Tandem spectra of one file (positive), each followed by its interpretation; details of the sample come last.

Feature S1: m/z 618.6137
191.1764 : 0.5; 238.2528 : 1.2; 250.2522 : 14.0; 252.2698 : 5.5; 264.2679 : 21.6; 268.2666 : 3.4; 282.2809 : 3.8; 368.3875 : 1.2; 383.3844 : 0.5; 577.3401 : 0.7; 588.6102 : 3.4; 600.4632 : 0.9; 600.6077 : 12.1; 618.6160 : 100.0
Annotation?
Ion formula C41H80NO2+; adduct and structure open. Class: Sphingolipids. Elutes at 519 s.
Assigned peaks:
238.2528: C16H32N+
250.2522: C17H32N+
252.2698: C17H34N+
264.2679: C18H34N+
368.3875: C24H50NO+
588.6102: C40H78NO+ (loss of CH2O)
600.6077: C41H78NO+ (loss of H2O)
618.6160: C41H80NO2+ precursor

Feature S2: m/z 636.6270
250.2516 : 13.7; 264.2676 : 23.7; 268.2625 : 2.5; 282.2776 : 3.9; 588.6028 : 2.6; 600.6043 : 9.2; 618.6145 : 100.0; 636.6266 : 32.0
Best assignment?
Ion formula C41H82NO3+; adduct and structure open. Elutes at 519 s.
Assigned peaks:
250.2516: C17H32N+
264.2676: C18H34N+
600.6043: C41H78NO+ (loss of 2 H2O)
618.6145: C41H80NO2+ (loss of H2O)
636.6266: C41H82NO3+ precursor

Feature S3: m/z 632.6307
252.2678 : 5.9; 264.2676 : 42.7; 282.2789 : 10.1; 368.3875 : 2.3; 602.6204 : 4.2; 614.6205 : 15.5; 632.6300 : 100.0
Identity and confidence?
Ion formula C42H82NO2+; adduct and structure open. Elutes at 530 s.
Assigned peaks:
252.2678: C17H34N+
264.2676: C18H34N+
282.2789: C18H36NO+
368.3875: C24H50NO+
602.6204: C41H80NO+ (loss of CH2O)
614.6205: C42H80NO+ (loss of H2O)
632.6300: C42H82NO2+ precursor

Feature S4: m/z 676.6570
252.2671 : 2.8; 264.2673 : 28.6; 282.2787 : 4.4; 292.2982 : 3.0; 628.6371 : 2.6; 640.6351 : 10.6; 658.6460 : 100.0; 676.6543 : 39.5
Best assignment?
Ion formula C44H86NO3+; adduct and structure open. Class: Sphingolipids. Elutes at 531 s.
Assigned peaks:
264.2673: C18H34N+
282.2787: C18H36NO+
640.6351: C44H82NO+ (loss of 2 H2O)
658.6460: C44H84NO2+ (loss of H2O)
676.6543: C44H86NO3+ precursor

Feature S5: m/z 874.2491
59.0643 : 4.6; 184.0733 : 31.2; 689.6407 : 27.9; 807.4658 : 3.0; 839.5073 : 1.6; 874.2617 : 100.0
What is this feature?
Unassigned. Elutes at 538 s.

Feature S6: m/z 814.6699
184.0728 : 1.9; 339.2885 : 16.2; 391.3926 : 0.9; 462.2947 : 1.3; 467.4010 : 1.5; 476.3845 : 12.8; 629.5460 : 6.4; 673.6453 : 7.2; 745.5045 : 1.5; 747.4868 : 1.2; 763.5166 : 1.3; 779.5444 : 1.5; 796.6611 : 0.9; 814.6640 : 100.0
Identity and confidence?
Ion formula C47H93NO7P+; adduct and structure open. Class: Glycerophospholipids. Elutes at 542 s.
Assigned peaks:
184.0728: C5H15NO4P+
339.2885: C21H39O3+
391.3926: C27H51O+
462.2947: C23H45NO6P+
476.3845: C26H55NO4P+
673.6453: C45H85O3+
796.6611: C47H91NO6P+ (loss of H2O)
814.6640: C47H93NO7P+ precursor

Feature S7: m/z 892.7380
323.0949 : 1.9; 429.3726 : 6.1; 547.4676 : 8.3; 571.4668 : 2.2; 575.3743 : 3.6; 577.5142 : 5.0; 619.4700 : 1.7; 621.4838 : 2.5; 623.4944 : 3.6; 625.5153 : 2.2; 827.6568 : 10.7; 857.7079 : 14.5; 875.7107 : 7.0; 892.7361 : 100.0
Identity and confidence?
Lipid: TG 54:8 (C57H94O6, [M+NH4]+). Elutes at 590 s.
Assigned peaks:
429.3726: C29H49O2+
619.4700: C41H63O4+
621.4838: C41H65O4+
625.5153: C41H69O4+
875.7107: C57H95O6+ (loss of NH3)
892.7361: C57H98NO6+ precursor

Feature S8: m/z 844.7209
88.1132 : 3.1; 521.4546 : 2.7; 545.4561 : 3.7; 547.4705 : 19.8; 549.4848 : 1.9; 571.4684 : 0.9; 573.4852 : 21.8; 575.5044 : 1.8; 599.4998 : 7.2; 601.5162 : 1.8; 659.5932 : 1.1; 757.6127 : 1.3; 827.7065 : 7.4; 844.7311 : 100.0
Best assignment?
Unknown. Elutes at 592 s.

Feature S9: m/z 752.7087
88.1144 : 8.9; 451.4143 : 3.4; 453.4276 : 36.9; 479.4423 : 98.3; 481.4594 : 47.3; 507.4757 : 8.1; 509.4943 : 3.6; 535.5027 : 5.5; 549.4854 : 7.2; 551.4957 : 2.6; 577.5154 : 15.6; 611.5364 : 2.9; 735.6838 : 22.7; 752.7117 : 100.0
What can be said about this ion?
Ion formula C47H94NO5+; adduct and structure open. Elutes at 611 s.
Assigned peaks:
453.4276: C29H57O3+
479.4423: C31H59O3+
481.4594: C31H61O3+
507.4757: C33H63O3+
735.6838: C47H91O5+ (loss of NH3)
752.7117: C47H94NO5+ precursor

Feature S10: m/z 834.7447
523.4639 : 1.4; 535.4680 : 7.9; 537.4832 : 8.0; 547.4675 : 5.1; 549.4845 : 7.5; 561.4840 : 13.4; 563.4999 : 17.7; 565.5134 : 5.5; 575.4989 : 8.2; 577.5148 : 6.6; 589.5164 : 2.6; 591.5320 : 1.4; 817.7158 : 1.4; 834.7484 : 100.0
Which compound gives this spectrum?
Ion C52H100NO6+, likely [M+NH4]+ of C52H96O6; structure open. Class: Glycerolipids. Elutes at 615 s.
Assigned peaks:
535.4680: C34H63O4+
549.4845: C35H65O4+
561.4840: C36H65O4+
563.4999: C36H67O4+
575.4989: C37H67O4+
577.5148: C37H69O4+
589.5164: C38H69O4+
591.5320: C38H71O4+
834.7484: C52H100NO6+ precursor

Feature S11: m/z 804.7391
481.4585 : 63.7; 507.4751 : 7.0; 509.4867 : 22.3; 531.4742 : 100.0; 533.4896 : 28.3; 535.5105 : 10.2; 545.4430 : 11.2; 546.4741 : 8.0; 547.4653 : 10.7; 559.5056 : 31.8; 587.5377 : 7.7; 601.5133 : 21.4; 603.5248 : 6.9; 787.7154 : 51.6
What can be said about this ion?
Ion C51H98NO5+, likely [M+NH4]+ of C51H94O5; structure open. Class: Glycerolipids. Elutes at 616 s.
Assigned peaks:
481.4585: C31H61O3+
507.4751: C33H63O3+
531.4742: C35H63O3+
533.4896: C35H65O3+
535.5105: C35H67O3+
559.5056: C37H67O3+
587.5377: C39H71O3+
787.7154: C51H95O5+ (loss of NH3)

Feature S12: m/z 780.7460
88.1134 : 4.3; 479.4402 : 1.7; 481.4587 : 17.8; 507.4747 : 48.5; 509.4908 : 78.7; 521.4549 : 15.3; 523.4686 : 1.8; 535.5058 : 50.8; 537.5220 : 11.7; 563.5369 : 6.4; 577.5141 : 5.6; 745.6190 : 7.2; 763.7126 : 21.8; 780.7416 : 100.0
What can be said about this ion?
Ion formula C49H98NO5+; adduct and structure open. Elutes at 627 s.
Assigned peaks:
481.4587: C31H61O3+
507.4747: C33H63O3+
509.4908: C33H65O3+
535.5058: C35H67O3+
537.5220: C35H69O3+
563.5369: C37H71O3+
763.7126: C49H95O5+ (loss of NH3)
780.7416: C49H98NO5+ precursor

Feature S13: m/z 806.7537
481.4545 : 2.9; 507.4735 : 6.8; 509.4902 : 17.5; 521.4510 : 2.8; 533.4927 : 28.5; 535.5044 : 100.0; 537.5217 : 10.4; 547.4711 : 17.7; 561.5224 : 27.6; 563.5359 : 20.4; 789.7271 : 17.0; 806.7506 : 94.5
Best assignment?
C51H96O5, [M+NH4]+: TG O-48:2 or an isomer (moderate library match). Belongs to ether triacylglycerol. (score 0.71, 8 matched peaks). Elutes at 630 s.
Assigned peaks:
535.5044: C35H67O3+
561.5224: C37H69O3+
563.5359: C37H71O3+
806.7506: C51H100NO5+ precursor

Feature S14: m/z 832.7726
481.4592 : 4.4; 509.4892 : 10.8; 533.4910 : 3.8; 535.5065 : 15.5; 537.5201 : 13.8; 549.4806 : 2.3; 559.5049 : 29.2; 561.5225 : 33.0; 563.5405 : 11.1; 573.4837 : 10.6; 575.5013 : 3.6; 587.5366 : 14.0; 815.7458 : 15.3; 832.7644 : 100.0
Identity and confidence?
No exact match. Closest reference: TG 50:3 ([M+NH4]+ 846.7545), shifted by -13.9793 (+H2 -O). Ion C53H102NO5+, neutral C53H98O5. The scaffold is a hypothesis. Elutes at 632 s.
Assigned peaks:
509.4892: C33H65O3+
535.5065: C35H67O3+
537.5201: C35H69O3+
559.5049: C37H67O3+
561.5225: C37H69O3+
563.5405: C37H71O3+
575.5013: C37H67O4+
587.5366: C39H71O3+
815.7458: C53H99O5+ (loss of NH3)
832.7644: C53H102NO5+ precursor

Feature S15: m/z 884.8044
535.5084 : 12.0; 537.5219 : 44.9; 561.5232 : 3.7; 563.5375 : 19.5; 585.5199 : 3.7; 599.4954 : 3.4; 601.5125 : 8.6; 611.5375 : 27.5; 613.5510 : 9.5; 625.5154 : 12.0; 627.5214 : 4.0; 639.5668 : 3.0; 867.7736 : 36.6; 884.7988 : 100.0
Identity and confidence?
Ion C57H106NO5+, likely [M+NH4]+ of C57H102O5; structure open. Class: Glycerolipids. Elutes at 638 s.
Assigned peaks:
535.5084: C35H67O3+
537.5219: C35H69O3+
561.5232: C37H69O3+
563.5375: C37H71O3+
585.5199: C39H69O3+
611.5375: C41H71O3+
613.5510: C41H73O3+
639.5668: C43H75O3+
867.7736: C57H103O5+ (loss of NH3)
884.7988: C57H106NO5+ precursor

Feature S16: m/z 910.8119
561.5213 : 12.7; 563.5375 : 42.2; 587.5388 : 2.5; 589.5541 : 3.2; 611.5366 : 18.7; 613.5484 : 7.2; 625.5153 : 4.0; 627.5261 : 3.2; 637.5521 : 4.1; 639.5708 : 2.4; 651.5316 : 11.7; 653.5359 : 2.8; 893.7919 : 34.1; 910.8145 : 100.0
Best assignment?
Ion formula probably C59H108NO5+. Elutes at 638 s.
Assigned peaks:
561.5213: C37H69O3+
563.5375: C37H71O3+
587.5388: C39H71O3+
589.5541: C39H73O3+
611.5366: C41H71O3+
625.5153: C41H69O4+
637.5521: C43H73O3+
639.5708: C43H75O3+
893.7919: C59H105O5+ (loss of NH3)
910.8145: C59H108NO5+ precursor

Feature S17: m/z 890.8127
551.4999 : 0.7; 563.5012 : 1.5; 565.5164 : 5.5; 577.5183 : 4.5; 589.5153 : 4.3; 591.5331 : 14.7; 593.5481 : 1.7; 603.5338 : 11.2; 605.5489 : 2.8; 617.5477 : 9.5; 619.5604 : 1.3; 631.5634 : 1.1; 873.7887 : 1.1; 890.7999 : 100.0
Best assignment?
Lipid: TG 53:2 (C56H104O6, [M+NH4]+). Elutes at 640 s.
Assigned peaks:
551.4999: C35H67O4+
563.5012: C36H67O4+
565.5164: C36H69O4+
577.5183: C37H69O4+
589.5153: C38H69O4+
591.5331: C38H71O4+
593.5481: C38H73O4+
603.5338: C39H71O4+
605.5489: C39H73O4+
617.5477: C40H73O4+
631.5634: C41H75O4+
873.7887: C56H105O6+ (loss of NH3)

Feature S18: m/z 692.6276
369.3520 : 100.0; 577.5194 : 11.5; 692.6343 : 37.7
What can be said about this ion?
Lipid: CE 20:3 (C47H78O2, [M+NH4]+). Double-bond position and branching are not determined. Elutes at 647 s.
Assigned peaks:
369.3520: C27H45+
577.5194: C40H67NO+•
692.6343: C47H82NO2+ precursor

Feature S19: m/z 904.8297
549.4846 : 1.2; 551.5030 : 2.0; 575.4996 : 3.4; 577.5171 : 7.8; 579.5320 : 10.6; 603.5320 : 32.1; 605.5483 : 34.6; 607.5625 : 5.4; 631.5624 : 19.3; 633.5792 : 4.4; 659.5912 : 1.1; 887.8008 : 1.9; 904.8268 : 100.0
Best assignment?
Lipid: TG 54:2 (C57H106O6, [M+NH4]+). Elutes at 648 s.
Assigned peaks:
551.5030: C35H67O4+
575.4996: C37H67O4+
577.5171: C37H69O4+
579.5320: C37H71O4+
603.5320: C39H71O4+
605.5483: C39H73O4+
607.5625: C39H75O4+
631.5624: C41H75O4+
633.5792: C41H77O4+
887.8008: C57H107O6+ (loss of NH3)
904.8268: C57H110NO6+ precursor

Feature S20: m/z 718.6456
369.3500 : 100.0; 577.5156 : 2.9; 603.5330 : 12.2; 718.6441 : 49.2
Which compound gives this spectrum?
Level 3: CE 22:4 | C49H80O2 | [M+NH4]+. Elutes at 650 s.
Assigned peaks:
369.3500: C27H45+
603.5330: C42H69NO+•
718.6441: C49H84NO2+ precursor

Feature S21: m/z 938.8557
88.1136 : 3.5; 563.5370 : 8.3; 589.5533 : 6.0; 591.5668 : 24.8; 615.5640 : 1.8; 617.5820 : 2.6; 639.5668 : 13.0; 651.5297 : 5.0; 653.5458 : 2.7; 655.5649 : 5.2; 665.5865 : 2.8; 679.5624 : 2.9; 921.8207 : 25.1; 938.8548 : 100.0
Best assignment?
Ion C61H112NO5+, likely [M+NH4]+ of C61H108O5; structure open. Class: Glycerolipids. Elutes at 653 s.
Assigned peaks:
563.5370: C37H71O3+
589.5533: C39H73O3+
591.5668: C39H75O3+
617.5820: C41H77O3+
639.5668: C43H75O3+
653.5458: C43H73O4+
655.5649: C43H75O4+
665.5865: C45H77O3+
921.8207: C61H109O5+ (loss of NH3)
938.8548: C61H112NO5+ precursor

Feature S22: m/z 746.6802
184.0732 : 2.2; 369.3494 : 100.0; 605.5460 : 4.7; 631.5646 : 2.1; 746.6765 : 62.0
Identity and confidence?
Lipid: CE 24:4 (C51H84O2, [M+NH4]+). Elutes at 665 s.
Assigned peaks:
369.3494: C27H45+
746.6765: C51H88NO2+ precursor

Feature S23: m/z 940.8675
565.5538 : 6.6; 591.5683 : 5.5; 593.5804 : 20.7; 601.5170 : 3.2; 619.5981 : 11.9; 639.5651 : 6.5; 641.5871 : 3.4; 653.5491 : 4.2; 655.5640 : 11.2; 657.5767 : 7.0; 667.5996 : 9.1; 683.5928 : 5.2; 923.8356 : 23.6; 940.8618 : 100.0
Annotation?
Ion C61H114NO5+, likely [M+NH4]+ of C61H110O5; structure open. Class: Glycerolipids. Elutes at 666 s.
Assigned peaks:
565.5538: C37H73O3+
591.5683: C39H75O3+
601.5170: C39H69O4+
619.5981: C41H79O3+
641.5871: C43H77O3+
655.5640: C43H75O4+
657.5767: C43H77O4+
667.5996: C45H79O3+
683.5928: C45H79O4+
923.8356: C61H111O5+ (loss of NH3)
940.8618: C61H114NO5+ precursor

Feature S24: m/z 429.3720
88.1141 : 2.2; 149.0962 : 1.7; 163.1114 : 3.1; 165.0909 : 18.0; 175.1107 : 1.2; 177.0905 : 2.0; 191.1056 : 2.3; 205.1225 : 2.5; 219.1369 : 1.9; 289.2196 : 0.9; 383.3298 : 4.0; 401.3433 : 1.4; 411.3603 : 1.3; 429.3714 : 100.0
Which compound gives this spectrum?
Formula only (level 4): ion C29H49O2+; adduct uncertain. Elutes at 678 s.
Assigned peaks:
149.0962: C10H13O+
163.1114: C11H15O+
165.0909: C10H13O2+
175.1107: C12H15O+
177.0905: C11H13O2+
191.1056: C12H15O2+
205.1225: C13H17O2+
219.1369: C14H19O2+
383.3298: C27H43O+ (loss of C2H6O)
401.3433: C27H45O2+ (loss of C2H4)
411.3603: C29H47O+ (loss of H2O)
429.3714: C29H49O2+ precursor

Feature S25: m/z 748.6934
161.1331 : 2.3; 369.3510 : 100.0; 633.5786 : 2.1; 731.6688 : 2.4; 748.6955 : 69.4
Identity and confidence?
[M+NH4]+ of CE 24:3, C51H86O2 (rule-based lipid annotation). Elutes at 681 s.
Assigned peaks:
369.3510: C27H45+
748.6955: C51H90NO2+ precursor

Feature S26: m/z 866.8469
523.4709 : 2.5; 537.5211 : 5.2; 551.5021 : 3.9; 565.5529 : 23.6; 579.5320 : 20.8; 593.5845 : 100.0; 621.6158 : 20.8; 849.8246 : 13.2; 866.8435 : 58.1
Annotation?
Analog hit: TG O-56:1 | [M+NH4]+ | delta -54.0470 | -C4H6. Likely C55H108O5, observed as [M+NH4]+. The formula is firmer than the structure. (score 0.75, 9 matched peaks). Elutes at 683 s.
Assigned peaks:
565.5529: C37H73O3+
593.5845: C39H77O3+
621.6158: C41H81O3+
866.8435: C55H112NO5+ precursor

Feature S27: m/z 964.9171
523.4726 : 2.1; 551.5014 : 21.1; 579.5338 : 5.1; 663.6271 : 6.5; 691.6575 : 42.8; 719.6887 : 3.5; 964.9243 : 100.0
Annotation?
Ion formula probably C61H122NO6+. Elutes at 706 s.
Assigned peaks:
551.5014: C35H67O4+
579.5338: C37H71O4+
663.6271: C43H83O4+
691.6575: C45H87O4+
719.6887: C47H91O4+
964.9243: C61H122NO6+ precursor

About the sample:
Species: Homo sapiens
Study design: Glioblastoma stem-like cells (GSC 8-11) were transduced with lentiviral shRNA against ACADM (two hairpins) or a scrambled control to see how lipid levels change when ACADM is knocked down. Each sample was split into four replicates for lipidomics.
Strain: GSC 8-11
Genotype: ACADM knockdown (shACADM4)
Material: cultured cells
Data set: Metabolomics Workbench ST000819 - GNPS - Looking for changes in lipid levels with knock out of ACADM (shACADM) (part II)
Tags: Metabolomics Workbench, ST000819, MS analysis
Repository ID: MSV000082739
